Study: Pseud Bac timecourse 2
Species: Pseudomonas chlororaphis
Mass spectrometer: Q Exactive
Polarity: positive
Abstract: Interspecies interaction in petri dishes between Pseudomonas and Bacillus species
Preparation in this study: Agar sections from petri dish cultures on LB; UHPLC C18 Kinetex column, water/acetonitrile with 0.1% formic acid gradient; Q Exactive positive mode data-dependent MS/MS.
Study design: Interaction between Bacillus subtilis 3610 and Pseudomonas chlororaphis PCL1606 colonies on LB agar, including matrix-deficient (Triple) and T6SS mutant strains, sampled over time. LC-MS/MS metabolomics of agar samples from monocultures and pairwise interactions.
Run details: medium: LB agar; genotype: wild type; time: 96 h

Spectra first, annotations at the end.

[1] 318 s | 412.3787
81.070, 2; 84.081, 1; 85.065, 3 <C5H9O+>
102.091, 11 <C5H12NO+>; 184.170, 2; 255.232, 42 <C16H31O2+ (C9H19NO lost)>
272.259, 9 <C16H34NO2+ (C9H16O lost)>; 291.951, 2; 312.289, 64 <C19H38NO2+ (C6H12O lost)>
356.317, 2; 389.754, 2; 412.378, 100 <precursor>
[2] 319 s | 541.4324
83.086, 3; 86.097, 100 <C5H12N+>; 97.101, 4
112.112, 16 <C7H14N+>; 154.159, 26 <C10H20N+>; 157.135, 2
158.118, 26 <C8H16NO2+>; 181.159, 19 <C12H21O+>; 198.185, 4
203.139, 49 <C9H19N2O3+>; 225.196, 17 <C13H25N2O+>; 253.191, 12 <C14H25N2O2+>
266.248, 50 <C17H32NO+>; 271.202, 16 <C14H27N2O3+>; 284.258, 21 <C17H34NO2+>
294.242, 24 <C18H32NO2+>; 312.252, 22; 355.296, 29 <C20H39N2O3+ (C9H18N2O2 lost)>
383.290, 4; 425.339, 17 <C24H45N2O4+ (C5H12N2O lost)>; 468.380, 75 <C26H50N3O4+ (C3H7NO lost)>
496.374, 21 <C27H50N3O5+ (C2H7N lost)>
[3] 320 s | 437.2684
159.117, 6 <C12H15+>; 169.026, 1; 175.148, 7 <C13H19+>
177.091, 5 <C11H13O2+>; 177.128, 2; 205.086, 100 <C12H13O3+>
215.180, 6 <C16H23+>; 233.167, 3; 233.190, 93 <C16H25O+>
288.143, 1; 437.270, 29 <precursor>
[4] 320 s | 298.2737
79.054, 2; 81.070, 15 <C6H9+>; 83.086, 17 <C6H11+>
93.070, 6 <C7H9+>; 95.086, 14 <C7H11+>; 97.065, 3 <C6H9O+>
97.101, 11 <C7H13+>; 107.085, 2 <C8H11+ (C10H25NO2 lost)>; 109.101, 8 <C8H13+ (C10H23NO2 lost)>
111.117, 3 <C8H15+ (C10H21NO2 lost)>; 121.101, 10 <C9H13+ (C9H23NO2 lost)>; 123.117, 3 <C9H15+ (C9H21NO2 lost)>
125.095, 2; 135.117, 11 <C10H15+ (C8H21NO2 lost)>; 137.133, 2 <C10H17+ (C8H19NO2 lost)>
149.133, 3 <C11H17+ (C7H19NO2 lost)>; 219.211, 6 <C16H27+ (C2H9NO2 lost)>; 237.221, 3 <C16H29O+ (C2H7NO lost)>
280.235, 2; 280.262, 13; 281.247, 45 <C18H33O2+ (NH3 lost)>
298.274, 100 <precursor>
[5] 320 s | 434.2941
89.006, 9 <C3H5OS+>; 107.016, 5 <C3H7O2S+>; 120.011, 43 <C3H6NO2S+>
122.027, 26 <C3H8NO2S+>; 132.048, 21 <C5H10NOS+>; 132.990, 5
133.032, 6 <C5H9O2S+>; 160.043, 23 <C6H10NO2S+>; 161.026, 7 <C6H9O3S+>
178.054, 9 <C6H12NO3S+>; 179.037, 100 <C6H11O4S+>; 196.064, 74 <C6H14NO4S+>
256.264, 7 <C16H34NO+ (C6H10O4S lost)>; 280.263, 5 <C18H34NO+ (C4H10O4S lost)>; 313.273, 7 <C19H37O3+ (C3H7NO2S lost)>
326.268, 27 <C19H36NO3+ (C3H8O2S lost)>; 358.242, 60 <C19H36NO3S+ (C3H8O2 lost)>
[6] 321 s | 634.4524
80.948, 6; 85.101, 15 <C6H13+>; 87.044, 10 <C4H7O2+>
89.060, 100 <C4H9O2+>; 89.950, 6; 93.917, 6
121.065, 12 <C8H9O+>; 133.086, 74 <C6H13O3+>; 147.080, 14 <C10H11O+>
165.091, 13 <C10H13O2+>; 177.112, 25 <C8H17O4+>; 247.205, 16 <C17H27O+>
276.824, 7; 291.232, 31 <C19H31O2+>; 292.048, 7
294.723, 8; 519.441, 12
[7] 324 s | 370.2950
85.101, 26 <C6H13+>; 89.060, 33; 93.070, 7 <C7H9+>
95.086, 3; 107.967, 3; 121.065, 83 <C8H9O+>
133.086, 23; 139.075, 6 <C8H11O2+>; 155.866, 3
165.091, 61 <C10H13O2+>; 176.105, 3; 193.831, 4
227.128, 100 <C12H19O4+ (C9H21N lost)>; 255.068, 4; 314.903, 4
335.295, 6; 370.294, 6 <precursor>
[8] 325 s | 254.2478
83.086, 22 <C6H11+ (C10H21NO lost)>; 85.101, 1; 87.044, 2
97.101, 17 <C7H13+ (C9H19NO lost)>; 111.117, 5 <C8H15+ (C8H17NO lost)>; 114.127, 1
125.133, 2; 128.143, 1; 156.139, 1
156.175, 1; 172.097, 4; 195.113, 5
212.237, 100 <C14H30N+ (C2H2O lost)>; 254.248, 68 <precursor>
[9] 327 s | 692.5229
80.948, 2; 81.070, 11 <C6H9+>; 83.086, 10 <C6H11+>
95.086, 22 <C7H11+>; 97.101, 7 <C7H13+>; 109.102, 9 <C8H13+>
111.117, 4 <C8H15+>; 123.117, 4; 137.132, 2
216.923, 3; 226.952, 3; 268.262, 3
296.295, 4 <C19H38NO+>; 462.245, 2; 550.065, 2
551.504, 100 <C35H67O4+ (C2H8NO4P lost)>; 573.713, 2
[10] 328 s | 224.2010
79.054, 12 <C6H7+ (C8H19NO lost)>; 80.050, 14 <C5H6N+ (C9H20O lost)>; 81.070, 30 <C6H9+ (C8H17NO lost)>
82.065, 26 <C5H8N+ (C9H18O lost)>; 93.070, 12 <C7H9+ (C7H17NO lost)>; 94.065, 12 <C6H8N+ (C8H18O lost)>
95.085, 34 <C7H11+ (C7H15NO lost)>; 108.081, 16 <C7H10N+ (C7H16O lost)>; 109.089, 27
109.101, 23 <C8H13+ (C6H13NO lost)>; 113.964, 42; 121.101, 10 <C9H13+ (C5H13NO lost)>
122.096, 100 <C8H12N+ (C6H14O lost)>; 123.104, 13; 131.974, 13
136.112, 16 <C9H14N+ (C5H12O lost)>; 141.959, 47; 159.969, 42
164.144, 11 <C11H18N+ (C3H8O lost)>; 178.159, 17 <C12H20N+ (C2H6O lost)>; 207.198, 48
224.201, 91 <precursor>
[11] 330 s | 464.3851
117.123, 5; 125.071, 9 <C6H9N2O+>; 209.128, 100 <C11H17N2O2+>
226.155, 75 <C11H20N3O2+>; 464.386, 36 <precursor>
[12] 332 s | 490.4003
76.971, 3; 82.945, 4; 84.081, 5 <C5H10N+>
84.110, 3; 90.977, 3; 97.865, 3
102.912, 3; 113.071, 3; 125.071, 4
158.964, 3; 209.129, 100 <C11H17N2O2+>; 216.818, 4
226.155, 55 <C11H20N3O2+>; 252.128, 4; 264.911, 4
490.400, 49 <precursor>
[13] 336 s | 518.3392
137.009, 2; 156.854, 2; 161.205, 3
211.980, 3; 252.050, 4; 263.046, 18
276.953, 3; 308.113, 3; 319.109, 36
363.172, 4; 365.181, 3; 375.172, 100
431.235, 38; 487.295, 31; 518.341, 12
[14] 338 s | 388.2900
81.070, 2 <C6H9+>; 83.086, 2 <C6H11+>; 85.101, 2 <C6H13+>
95.086, 3 <C7H11+>; 97.101, 1 <C7H13+>; 102.055, 3 <C4H8NO2+>
104.053, 68 <C4H10NS+>; 109.101, 2 <C8H13+>; 121.065, 16
133.032, 42 <C5H9O2S+>; 138.091, 4; 150.058, 100 <C5H12NO2S+>
294.279, 4 <C19H36NO+ (C2H6O2S lost)>; 340.285, 19 <C20H38NO3+ (CH4S lost)>
[15] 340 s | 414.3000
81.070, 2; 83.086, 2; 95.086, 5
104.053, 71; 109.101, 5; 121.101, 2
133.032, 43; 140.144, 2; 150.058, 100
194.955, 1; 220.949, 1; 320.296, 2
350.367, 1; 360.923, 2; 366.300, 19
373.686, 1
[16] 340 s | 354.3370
80.948, 10; 81.070, 26 <C6H9+>; 83.086, 47 <C6H11+>
95.085, 47 <C7H11+>; 97.101, 43 <C7H13+>; 99.092, 23
103.075, 100 <C5H11O2+>; 109.102, 10 <C8H13+>; 111.117, 12 <C8H15+>
113.096, 6 <C7H13O+>; 116.071, 10 <C5H10NO2+>; 121.101, 7 <C9H13+>
123.117, 6 <C9H15+>; 133.102, 8 <C10H13+>; 189.911, 6
297.278, 6 <C19H37O2+ (C3H7N lost)>; 301.290, 10 <C22H37+ (2 H2O + NH3 lost)>; 319.299, 22 <C22H39O+ (H2O + NH3 lost)>
335.910, 6; 337.322, 50; 354.336, 27 <precursor>
[17] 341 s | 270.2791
79.062, 3; 158.154, 29 <C9H20NO+ (C8H16 lost)>; 209.255, 3
220.245, 3; 270.279, 100 <precursor>
[18] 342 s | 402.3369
81.070, 3; 120.081, 3; 121.065, 100 <C8H9O+>
123.117, 3; 138.091, 33 <C8H12NO+>; 150.058, 3
153.053, 3; 182.010, 3; 199.838, 2
253.927, 3; 283.263, 3; 299.060, 2
402.338, 37 <precursor>
[19] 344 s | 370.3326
83.086, 1; 85.101, 1; 86.060, 1
86.097, 34 <C5H12N+>; 95.085, 2; 100.076, 100 <C5H10NO+>
114.091, 1; 115.075, 20 <C6H11O2+>; 132.102, 45 <C6H14NO2+>
370.332, 5 <precursor>
[20] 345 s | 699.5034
138.053, 5 <C5H9NNaO2+>; 172.083, 1; 251.136, 1
348.189, 1 <C16H27N3NaO4+>; 392.314, 5; 414.913, 1
489.366, 11; 556.447, 11; 602.450, 16 <C33H61N3NaO5+ (C5H7NO lost)>
699.503, 100 <precursor>

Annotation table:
1 (412.3787): C25H50NO3+; most likely C25H49NO3 as [M+H]+. No structure assigned. Class: Fatty Acyls. (p = 0.90).
Chance of each structure for C25H49NO3 [M+H]+: CCCCCCCCCCCCCC(=O)OCCN1C(C)(C)CC(O)CC1(C)C (in silico) (0.18) | something else (0.82)
2 (541.4324): C29H57N4O5+; most likely C29H53N3O5 as [M+NH4]+. No structure assigned. Class: Peptidomimetics. (p = 0.91)
3 (437.2684): Ion formula C28H37O4+; adduct and structure open. (p = 0.91)
4 (298.2737): Ion formula C18H36NO2+; adduct and structure open. Class: Organonitrogen compounds. (p = 1.00)
5 (434.2941): C22H44NO5S+; most likely C22H43NO5S as [M+H]+. No structure assigned. Class: Carboxylic acids and derivatives. (p = 0.98).
Chance of each structure for C22H43NO5S [M+H]+: CCCCCCCCCCCCCCCC(=O)NC(CSCC(O)CO)C(=O)O (0.50) | CCCCCCCCCCCCCCCC(=O)NC(CSC(CO)CO)C(=O)O (0.09) | something else (0.41)
6 (634.4524): Tentative: Nonoxynol-9 (C33H60O10, [M+NH4]+), CCCCCCCCCc1ccc(OCCOCCOCCOCCOCCOCCOCCOCCOCCO)cc1, or a close isomer. Compound class: Benzenoids / Phenol ethers.
7 (370.2950): C21H40NO4+; most likely C21H36O4 as [M+NH4]+. No structure assigned. Class: Phenol ethers.
Chance of each structure for C21H36O4 [M+NH4]+: CCCCCCC(C)(C)c1ccc(OCCOCCOCCO)cc1 (0.29) | something else (0.71)
8 (254.2478): Ion formula C16H32NO+; adduct and structure open.
Chance of each structure: N-[(Z)-tetradec-7-enyl]acetamide, CCCCCCC=CCCCCCCNC(C)=O as [M+H]+ (0.20) | N-(3-hydroxytetradecan-2-yl)acetamide, CCCCCCCCCCCC(O)C(C)NC(C)=O as [M+H-H2O]+ (0.05) | something else (0.75)
9 (692.5229): [M+H]+ of PE 32:0, C37H74NO8P (rule-based lipid annotation). Only the total of carbons and double bonds is known.
10 (224.2010): C14H26NO+; most likely C14H25NO as [M+H]+. No structure assigned.
11 (464.3851): Ion formula C27H50N3O3+; adduct and structure open.
12 (490.4003): Ion formula C29H52N3O3+; adduct and structure open. (p = 0.98)
13 (518.3392): No confident match or formula.
14 (388.2900): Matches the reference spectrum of Met-C16:0. Formula C21H41NO3S, ion [M+H]+, structure CCCCCCCCCCCCCCCC(=O)NC(CCSC)C(=O)O. Branching and double-bond position are not determined by this spectrum.
15 (414.3000): Not annotated.
16 (354.3370): Ion formula C22H44NO2+; adduct and structure open.
17 (270.2791): Ion formula C17H36NO+; adduct and structure open. (p = 0.99)
18 (402.3369): C26H44NO2+; most likely C26H43NO2 as [M+H]+. No structure assigned. Class: Phenols. (p = 0.93)
19 (370.3326): C22H44NO3+; most likely C22H43NO3 as [M+H]+. No structure assigned. Class: Carboxylic acids and derivatives.
Chance of each structure for C22H43NO3 [M+H]+: Leu-C16:0, CCCCCCCCCCCCCCCC(=O)NC(CC(C)C)C(=O)O (0.15) | something else (0.85)
20 (699.5034): C38H68N4NaO6+; most likely C38H68N4O6 as [M+Na]+. No structure assigned. Class: Polypeptides.
